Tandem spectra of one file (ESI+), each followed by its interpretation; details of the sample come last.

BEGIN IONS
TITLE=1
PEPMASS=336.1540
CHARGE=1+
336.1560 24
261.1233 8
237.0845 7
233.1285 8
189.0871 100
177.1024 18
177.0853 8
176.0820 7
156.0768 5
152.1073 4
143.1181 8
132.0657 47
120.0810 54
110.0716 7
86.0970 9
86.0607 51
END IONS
Likely formula C16H21N3O5 ([M+H]+, ion C16H22N3O5+). Class: Carboxylic acids and derivatives. (p = 0.97). RT = 0.4 min.
Fragment ions: 86.0607 C4H8NO+ | 86.0970 C5H12N+ | 110.0716 C5H8N3+ | 120.0810 C8H10N+ | 132.0657 C5H10NO3+ | 143.1181 C7H15N2O+ | 152.1073 C9H14NO+ | 156.0768 C6H10N3O2+ | 176.0820 C9H10N3O+ | 177.1024 C10H13N2O+ | 189.0871 C7H13N2O4+ | 233.1285 C13H17N2O2+ | 261.1233 C14H17N2O3+ (loss of C2H5NO2) | 336.1560 C16H22N3O5+ precursor
Candidates for C16H21N3O5 [M+H]+, with the chance of each: NC(Cc1ccccc1)C(=O)NCC(=O)N1CC(O)CC1C(=O)O (in silico) 21% | other 79%

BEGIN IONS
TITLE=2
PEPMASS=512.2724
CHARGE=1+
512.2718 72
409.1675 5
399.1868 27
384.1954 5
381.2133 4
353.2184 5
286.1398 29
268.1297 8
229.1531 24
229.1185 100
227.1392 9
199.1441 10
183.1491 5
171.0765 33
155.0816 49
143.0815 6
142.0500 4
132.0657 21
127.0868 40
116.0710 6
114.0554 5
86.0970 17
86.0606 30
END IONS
Likely formula C23H37N5O8 ([M+H]+, ion C23H38N5O8+). (p = 0.99). RT = 0.4 min.
Fragment ions: 86.0606 C4H8NO+ | 86.0970 C5H12N+ | 114.0554 C5H8NO2+ | 116.0710 C5H10NO2+ | 127.0868 C6H11N2O+ | 132.0657 C5H10NO3+ | 142.0500 C6H8NO3+ | 143.0815 C6H11N2O2+ | 155.0816 C7H11N2O2+ | 171.0765 C7H11N2O3+ | 183.1491 C10H19N2O+ | 199.1441 C10H19N2O2+ | 227.1392 C11H19N2O3+ | 229.1185 C10H17N2O4+ | 268.1297 C12H18N3O4+ | 286.1398 C12H20N3O5+ | 381.2133 C18H29N4O5+ | 399.1868 C17H27N4O7+ | 512.2718 C23H38N5O8+ precursor

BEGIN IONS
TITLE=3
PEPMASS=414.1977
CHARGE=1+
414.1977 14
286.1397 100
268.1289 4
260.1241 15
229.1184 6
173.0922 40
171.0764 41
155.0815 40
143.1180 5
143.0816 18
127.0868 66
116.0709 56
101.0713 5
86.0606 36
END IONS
Likely formula C17H27N5O7 ([M+H]+, ion C17H28N5O7+). (p = 0.97). RT = 0.7 min.
Fragment ions: 86.0606 C4H8NO+ | 101.0713 C4H9N2O+ | 116.0709 C5H10NO2+ | 127.0868 C6H11N2O+ | 143.0816 C6H11N2O2+ | 143.1180 C7H15N2O+ | 155.0815 C7H11N2O2+ | 171.0764 C7H11N2O3+ | 173.0922 C7H13N2O3+ | 229.1184 C10H17N2O4+ | 260.1241 C10H18N3O5+ | 268.1289 C12H18N3O4+ | 286.1397 C12H20N3O5+ | 414.1977 C17H28N5O7+ precursor

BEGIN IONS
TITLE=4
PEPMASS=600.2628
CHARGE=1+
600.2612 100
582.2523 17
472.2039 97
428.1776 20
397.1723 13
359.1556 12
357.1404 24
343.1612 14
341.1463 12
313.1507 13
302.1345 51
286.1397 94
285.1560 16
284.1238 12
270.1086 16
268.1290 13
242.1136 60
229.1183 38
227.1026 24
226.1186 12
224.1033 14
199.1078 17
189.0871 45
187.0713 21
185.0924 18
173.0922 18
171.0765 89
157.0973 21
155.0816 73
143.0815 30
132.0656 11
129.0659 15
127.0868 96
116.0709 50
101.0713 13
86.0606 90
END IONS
Likely formula C24H37N7O11 ([M+H]+, ion C24H38N7O11+). Class: Carboxylic acids and derivatives. (p = 0.93). RT = 0.8 min.
Fragment ions: 86.0606 C4H8NO+ | 101.0713 C4H9N2O+ | 116.0709 C5H10NO2+ | 127.0868 C6H11N2O+ | 129.0659 C5H9N2O2+ | 132.0656 C5H10NO3+ | 143.0815 C6H11N2O2+ | 155.0816 C7H11N2O2+ | 157.0973 C7H13N2O2+ | 171.0765 C7H11N2O3+ | 173.0922 C7H13N2O3+ | 185.0924 C8H13N2O3+ | 187.0713 C7H11N2O4+ | 189.0871 C7H13N2O4+ | 199.1078 C9H15N2O3+ | 224.1033 C10H14N3O3+ | 226.1186 C10H16N3O3+ | 227.1026 C10H15N2O4+ | 229.1183 C10H17N2O4+ | 242.1136 C10H16N3O4+ | 268.1290 C12H18N3O4+ | 270.1086 C11H16N3O5+ | 284.1238 C12H18N3O5+ | 285.1560 C12H21N4O4+ | 286.1397 C12H20N3O5+ | 302.1345 C12H20N3O6+ | 341.1463 C14H21N4O6+ | 428.1776 C17H26N5O8+ | 472.2039 C19H30N5O9+ | 582.2523 C24H36N7O10+ (loss of H2O) | 600.2612 C24H38N7O11+ precursor

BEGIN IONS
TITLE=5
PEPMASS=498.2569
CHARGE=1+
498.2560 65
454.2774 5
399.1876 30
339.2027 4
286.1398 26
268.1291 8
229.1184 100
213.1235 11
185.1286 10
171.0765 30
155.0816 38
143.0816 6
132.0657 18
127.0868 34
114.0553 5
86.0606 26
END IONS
Likely formula C22H35N5O8 ([M+H]+, ion C22H36N5O8+). Class: Carboxylic acids and derivatives. (p = 0.99). RT = 1.0 min.
Fragment ions: 86.0606 C4H8NO+ | 114.0553 C5H8NO2+ | 127.0868 C6H11N2O+ | 132.0657 C5H10NO3+ | 143.0816 C6H11N2O2+ | 155.0816 C7H11N2O2+ | 171.0765 C7H11N2O3+ | 185.1286 C9H17N2O2+ | 213.1235 C10H17N2O3+ | 229.1184 C10H17N2O4+ | 268.1291 C12H18N3O4+ | 286.1398 C12H20N3O5+ | 399.1876 C17H27N4O7+ (loss of C5H9NO) | 498.2560 C22H36N5O8+ precursor

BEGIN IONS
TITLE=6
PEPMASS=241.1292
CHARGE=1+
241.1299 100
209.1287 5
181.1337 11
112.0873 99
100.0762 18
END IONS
Likely formula C10H16N4O3 ([M+H]+, ion C10H17N4O3+). (p = 0.95). RT = 0.7 min.
Fragment ions: 100.0762 C5H10NO+ | 112.0873 C5H10N3+ | 241.1299 C10H17N4O3+ precursor

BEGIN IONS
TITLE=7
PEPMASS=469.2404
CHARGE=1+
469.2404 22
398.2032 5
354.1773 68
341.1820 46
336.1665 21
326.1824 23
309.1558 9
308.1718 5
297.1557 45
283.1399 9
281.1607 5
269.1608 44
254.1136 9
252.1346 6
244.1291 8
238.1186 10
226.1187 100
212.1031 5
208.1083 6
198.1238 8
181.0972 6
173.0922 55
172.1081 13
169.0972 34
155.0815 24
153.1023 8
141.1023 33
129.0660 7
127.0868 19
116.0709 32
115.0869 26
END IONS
Likely formula C20H32N6O7 ([M+H]+, ion C20H33N6O7+). Class: Polypeptides. (p = 0.99). RT = 1.0 min.
Fragment ions: 115.0869 C5H11N2O+ | 116.0709 C5H10NO2+ | 127.0868 C6H11N2O+ | 129.0660 C5H9N2O2+ | 141.1023 C7H13N2O+ | 153.1023 C8H13N2O+ | 155.0815 C7H11N2O2+ | 169.0972 C8H13N2O2+ | 172.1081 C7H14N3O2+ | 173.0922 C7H13N2O3+ | 181.0972 C9H13N2O2+ | 198.1238 C9H16N3O2+ | 208.1083 C10H14N3O2+ | 212.1031 C9H14N3O3+ | 226.1187 C10H16N3O3+ | 238.1186 C11H16N3O3+ | 244.1291 C10H18N3O4+ | 252.1346 C12H18N3O3+ | 254.1136 C11H16N3O4+ | 283.1399 C12H19N4O4+ | 297.1557 C13H21N4O4+ | 309.1558 C14H21N4O4+ | 326.1824 C14H24N5O4+ | 336.1665 C15H22N5O4+ | 341.1820 C15H25N4O5+ | 354.1773 C15H24N5O5+ | 398.2032 C17H28N5O6+ (loss of C3H5NO) | 469.2404 C20H33N6O7+ precursor
Candidates for C20H32N6O7 [M+H]+, with the chance of each: CC(N)C(=O)NCC(=O)N1CCCC1C(=O)NC(C)C(=O)NCC(=O)N1CCCC1C(=O)O (in silico) 21% | other 79%

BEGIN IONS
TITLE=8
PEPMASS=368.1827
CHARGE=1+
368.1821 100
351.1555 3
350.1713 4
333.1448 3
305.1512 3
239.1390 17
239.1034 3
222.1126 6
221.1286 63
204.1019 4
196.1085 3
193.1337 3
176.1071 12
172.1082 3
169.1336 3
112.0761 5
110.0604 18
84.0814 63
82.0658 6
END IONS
Best formula C17H25N3O6 as [M+H]+; not identified further. RT = 0.9 min.
Fragment ions: 82.0658 C5H8N+ | 84.0814 C5H10N+ | 110.0604 C6H8NO+ | 112.0761 C6H10NO+ | 169.1336 C9H17N2O+ | 172.1082 C7H14N3O2+ | 176.1071 C11H14NO+ | 193.1337 C11H17N2O+ | 196.1085 C9H14N3O2+ | 204.1019 C12H14NO2+ | 221.1286 C12H17N2O2+ | 222.1126 C12H16NO3+ | 239.1034 C11H15N2O4+ | 239.1390 C12H19N2O3+ | 305.1512 C16H21N2O4+ (loss of CH5NO2) | 333.1448 C17H21N2O5+ (loss of H2O + NH3) | 350.1713 C17H24N3O5+ (loss of H2O) | 351.1555 C17H23N2O6+ (loss of NH3) | 368.1821 C17H26N3O6+ precursor

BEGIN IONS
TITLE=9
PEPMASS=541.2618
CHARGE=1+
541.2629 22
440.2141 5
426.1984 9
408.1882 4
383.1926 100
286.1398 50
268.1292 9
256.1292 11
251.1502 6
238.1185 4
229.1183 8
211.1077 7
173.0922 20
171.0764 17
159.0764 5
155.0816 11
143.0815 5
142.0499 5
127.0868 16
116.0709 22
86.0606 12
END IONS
Likely formula C23H36N6O9 ([M+H]+, ion C23H37N6O9+). Class: Polypeptides. (p = 0.95). RT = 0.9 min.
Fragment ions: 86.0606 C4H8NO+ | 116.0709 C5H10NO2+ | 127.0868 C6H11N2O+ | 142.0499 C6H8NO3+ | 143.0815 C6H11N2O2+ | 155.0816 C7H11N2O2+ | 159.0764 C6H11N2O3+ | 171.0764 C7H11N2O3+ | 173.0922 C7H13N2O3+ | 211.1077 C10H15N2O3+ | 229.1183 C10H17N2O4+ | 238.1185 C11H16N3O3+ | 256.1292 C11H18N3O4+ | 268.1292 C12H18N3O4+ | 286.1398 C12H20N3O5+ | 383.1926 C17H27N4O6+ | 408.1882 C18H26N5O6+ | 426.1984 C18H28N5O7+ | 440.2141 C19H30N5O7+ | 541.2629 C23H37N6O9+ precursor

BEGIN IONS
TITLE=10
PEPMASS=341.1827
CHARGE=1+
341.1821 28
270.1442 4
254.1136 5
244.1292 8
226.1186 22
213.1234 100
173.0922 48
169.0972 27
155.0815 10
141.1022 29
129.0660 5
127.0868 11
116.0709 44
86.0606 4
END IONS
Composition C15H25N4O5+; not identified further. Class: Polypeptides. May be an in-source fragment. (p = 0.99). RT = 0.9 min.
Fragment ions: 86.0606 C4H8NO+ | 116.0709 C5H10NO2+ | 127.0868 C6H11N2O+ | 129.0660 C5H9N2O2+ | 141.1022 C7H13N2O+ | 155.0815 C7H11N2O2+ | 169.0972 C8H13N2O2+ | 173.0922 C7H13N2O3+ | 213.1234 C10H17N2O3+ | 226.1186 C10H16N3O3+ | 244.1292 C10H18N3O4+ (loss of C5H7NO) | 254.1136 C11H16N3O4+ (loss of C4H9NO) | 270.1442 C12H20N3O4+ (loss of C3H5NO) | 341.1821 C15H25N4O5+ precursor

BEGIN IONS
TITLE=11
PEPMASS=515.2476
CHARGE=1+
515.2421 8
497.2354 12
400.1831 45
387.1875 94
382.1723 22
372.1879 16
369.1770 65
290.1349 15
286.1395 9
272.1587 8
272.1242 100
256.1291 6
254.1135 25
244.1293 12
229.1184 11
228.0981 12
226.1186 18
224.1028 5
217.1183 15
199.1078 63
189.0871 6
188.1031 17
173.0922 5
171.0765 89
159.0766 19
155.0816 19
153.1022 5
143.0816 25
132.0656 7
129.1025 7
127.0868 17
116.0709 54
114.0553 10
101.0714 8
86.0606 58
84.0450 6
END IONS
Likely formula C21H34N6O9 ([M+H]+, ion C21H35N6O9+). (p = 0.95). RT = 0.9 min.
Fragment ions: 84.0450 C4H6NO+ | 86.0606 C4H8NO+ | 101.0714 C4H9N2O+ | 114.0553 C5H8NO2+ | 116.0709 C5H10NO2+ | 127.0868 C6H11N2O+ | 129.1025 C6H13N2O+ | 132.0656 C5H10NO3+ | 143.0816 C6H11N2O2+ | 153.1022 C8H13N2O+ | 155.0816 C7H11N2O2+ | 159.0766 C6H11N2O3+ | 171.0765 C7H11N2O3+ | 173.0922 C7H13N2O3+ | 188.1031 C7H14N3O3+ | 189.0871 C7H13N2O4+ | 199.1078 C9H15N2O3+ | 217.1183 C9H17N2O4+ | 224.1028 C10H14N3O3+ | 226.1186 C10H16N3O3+ | 228.0981 C9H14N3O4+ | 229.1184 C10H17N2O4+ | 244.1293 C10H18N3O4+ | 254.1135 C11H16N3O4+ | 256.1291 C11H18N3O4+ | 272.1242 C11H18N3O5+ | 286.1395 C12H20N3O5+ | 290.1349 C11H20N3O6+ | 369.1770 C16H25N4O6+ | 372.1879 C15H26N5O6+ | 382.1723 C16H24N5O6+ | 387.1875 C16H27N4O7+ | 400.1831 C16H26N5O7+ | 497.2354 C21H33N6O8+ (loss of H2O) | 515.2421 C21H35N6O9+ precursor

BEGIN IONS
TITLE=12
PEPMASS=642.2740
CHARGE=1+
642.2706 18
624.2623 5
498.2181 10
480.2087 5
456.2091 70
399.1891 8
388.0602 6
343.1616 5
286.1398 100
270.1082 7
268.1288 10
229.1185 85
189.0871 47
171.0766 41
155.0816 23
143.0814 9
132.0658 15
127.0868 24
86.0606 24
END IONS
Likely formula C26H39N7O12 ([M+H]+, ion C26H40N7O12+). (p = 0.96). RT = 0.7 min.
Fragment ions: 86.0606 C4H8NO+ | 127.0868 C6H11N2O+ | 132.0658 C5H10NO3+ | 143.0814 C6H11N2O2+ | 155.0816 C7H11N2O2+ | 171.0766 C7H11N2O3+ | 189.0871 C7H13N2O4+ | 229.1185 C10H17N2O4+ | 268.1288 C12H18N3O4+ | 270.1082 C11H16N3O5+ | 286.1398 C12H20N3O5+ | 624.2623 C26H38N7O11+ (loss of H2O) | 642.2706 C26H40N7O12+ precursor

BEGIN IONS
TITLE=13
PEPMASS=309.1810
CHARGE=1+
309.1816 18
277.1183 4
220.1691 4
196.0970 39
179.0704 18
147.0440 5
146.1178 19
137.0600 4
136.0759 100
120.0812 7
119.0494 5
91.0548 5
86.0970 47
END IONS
Likely formula C16H24N2O4 ([M+H]+, ion C16H25N2O4+). Class: Carboxylic acids and derivatives. (p = 0.95). RT = 0.4 min.
Fragment ions: 86.0970 C5H12N+ | 91.0548 C7H7+ | 119.0494 C8H7O+ | 120.0812 C8H10N+ | 136.0759 C8H10NO+ | 137.0600 C8H9O2+ | 146.1178 C7H16NO2+ | 147.0440 C9H7O2+ | 179.0704 C10H11O3+ | 196.0970 C10H14NO3+ | 220.1691 C14H22NO+ (loss of C2H3NO3) | 309.1816 C16H25N2O4+ precursor
Candidates for C16H24N2O4 [M+H]+, with the chance of each: COC(=O)C(Cc1ccc(O)cc1)NC(=O)C(N)CC(C)C 30% | other 70%

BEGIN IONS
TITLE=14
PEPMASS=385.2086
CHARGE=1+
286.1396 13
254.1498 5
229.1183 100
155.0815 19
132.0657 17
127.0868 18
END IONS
Likely formula C17H28N4O6 ([M+H]+, ion C17H29N4O6+). (p = 1.00). RT = 0.9 min.
Fragment ions: 127.0868 C6H11N2O+ | 132.0657 C5H10NO3+ | 155.0815 C7H11N2O2+ | 229.1183 C10H17N2O4+ | 254.1498 C12H20N3O3+ | 286.1396 C12H20N3O5+ (loss of C5H9NO)
Candidates for C17H28N4O6 [M+H]+, with the chance of each: CC(C)C(N)C(=O)NCC(=O)N1CCCC1C(=O)N1CC(O)CC1C(=O)O (in silico) 20% | other 80%

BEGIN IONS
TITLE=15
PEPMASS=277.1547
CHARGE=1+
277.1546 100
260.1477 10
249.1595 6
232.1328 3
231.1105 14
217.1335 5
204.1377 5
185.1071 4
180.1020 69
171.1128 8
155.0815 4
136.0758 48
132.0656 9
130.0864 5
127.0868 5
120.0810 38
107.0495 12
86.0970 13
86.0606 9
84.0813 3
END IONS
Best ion formula, uncertain: C15H21N2O3+. (p = 0.68). RT = 0.4 min.
Fragment ions: 84.0813 C5H10N+ | 86.0606 C4H8NO+ | 86.0970 C5H12N+ | 107.0495 C7H7O+ | 120.0810 C8H10N+ | 127.0868 C6H11N2O+ | 130.0864 C6H12NO2+ | 132.0656 C5H10NO3+ | 136.0758 C8H10NO+ | 155.0815 C7H11N2O2+ | 171.1128 C8H15N2O2+ | 180.1020 C10H14NO2+ (loss of C5H7NO) | 185.1071 C12H13N2+ (loss of C3H8O3) | 204.1377 C13H18NO+ (loss of C2H3NO2) | 217.1335 C13H17N2O+ (loss of C2H4O2) | 232.1328 C14H18NO2+ (loss of CH3NO) | 249.1595 C14H21N2O2+ (loss of CO) | 277.1546 C15H21N2O3+ precursor

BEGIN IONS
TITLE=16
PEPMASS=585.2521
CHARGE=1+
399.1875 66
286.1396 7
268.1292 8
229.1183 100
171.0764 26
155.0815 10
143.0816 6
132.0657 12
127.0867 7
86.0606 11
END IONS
Likely formula C24H36N6O11 ([M+H]+, ion C24H37N6O11+). (p = 1.00). RT = 0.9 min.
Fragment ions: 86.0606 C4H8NO+ | 127.0867 C6H11N2O+ | 132.0657 C5H10NO3+ | 143.0816 C6H11N2O2+ | 155.0815 C7H11N2O2+ | 171.0764 C7H11N2O3+ | 229.1183 C10H17N2O4+ | 268.1292 C12H18N3O4+ | 286.1396 C12H20N3O5+
Candidates for C24H36N6O11 [M+H]+, with the chance of each: NCC(=O)NC(CCC(=O)O)C(=O)N1CC(O)CC1C(=O)NCC(=O)N1CCCC1C(=O)N1CC(O)CC1C(=O)O (in silico) 13% | other 87%

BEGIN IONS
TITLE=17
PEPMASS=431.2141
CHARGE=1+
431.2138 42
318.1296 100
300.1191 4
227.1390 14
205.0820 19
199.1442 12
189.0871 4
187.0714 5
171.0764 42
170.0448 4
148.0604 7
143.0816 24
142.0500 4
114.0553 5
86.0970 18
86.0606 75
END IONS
Likely formula C18H30N4O8 ([M+H]+, ion C18H31N4O8+). Class: Carboxylic acids and derivatives. (p = 1.00). RT = 1.0 min.
Fragment ions: 86.0606 C4H8NO+ | 86.0970 C5H12N+ | 114.0553 C5H8NO2+ | 142.0500 C6H8NO3+ | 143.0816 C6H11N2O2+ | 148.0604 C5H10NO4+ | 170.0448 C7H8NO4+ | 171.0764 C7H11N2O3+ | 187.0714 C7H11N2O4+ | 189.0871 C7H13N2O4+ | 199.1442 C10H19N2O2+ | 205.0820 C7H13N2O5+ | 227.1390 C11H19N2O3+ | 300.1191 C12H18N3O6+ | 318.1296 C12H20N3O7+ | 431.2138 C18H31N4O8+ precursor
Candidates for C18H30N4O8 [M+H]+, with the chance of each: CCC(C)C(N)C(=O)N1CC(O)CC1C(=O)NCC(=O)NC(CCC(=O)O)C(=O)O (in silico) 15% | CC(C)CC(N)C(=O)N1CC(O)CC1C(=O)NCC(=O)NC(CCC(=O)O)C(=O)O (in silico) 4% | other 81%

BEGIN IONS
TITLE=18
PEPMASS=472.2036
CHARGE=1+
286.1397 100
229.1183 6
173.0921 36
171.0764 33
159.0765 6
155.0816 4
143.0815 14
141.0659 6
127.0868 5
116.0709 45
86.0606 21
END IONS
Likely formula C19H29N5O9 ([M+H]+, ion C19H30N5O9+). Class: Carboxylic acids and derivatives. (p = 0.98). RT = 0.9 min.
Fragment ions: 86.0606 C4H8NO+ | 116.0709 C5H10NO2+ | 127.0868 C6H11N2O+ | 141.0659 C6H9N2O2+ | 143.0815 C6H11N2O2+ | 155.0816 C7H11N2O2+ | 159.0765 C6H11N2O3+ | 171.0764 C7H11N2O3+ | 173.0921 C7H13N2O3+ | 229.1183 C10H17N2O4+ | 286.1397 C12H20N3O5+
Candidates for C19H29N5O9 [M+H]+, with the chance of each: NCC(=O)NC(CCC(=O)O)C(=O)N1CC(O)CC1C(=O)NCC(=O)N1CCCC1C(=O)O (in silico) 16% | other 84%

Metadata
Organism or sample type: Alteromonas
Instrument: Q Exactive
Preparation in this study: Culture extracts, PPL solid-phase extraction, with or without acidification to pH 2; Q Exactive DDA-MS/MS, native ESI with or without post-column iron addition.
Extract: PPL SPE, acidified to pH 2
Method: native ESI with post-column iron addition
Medium: iron-supplemented medium
Genotype: wild type
Data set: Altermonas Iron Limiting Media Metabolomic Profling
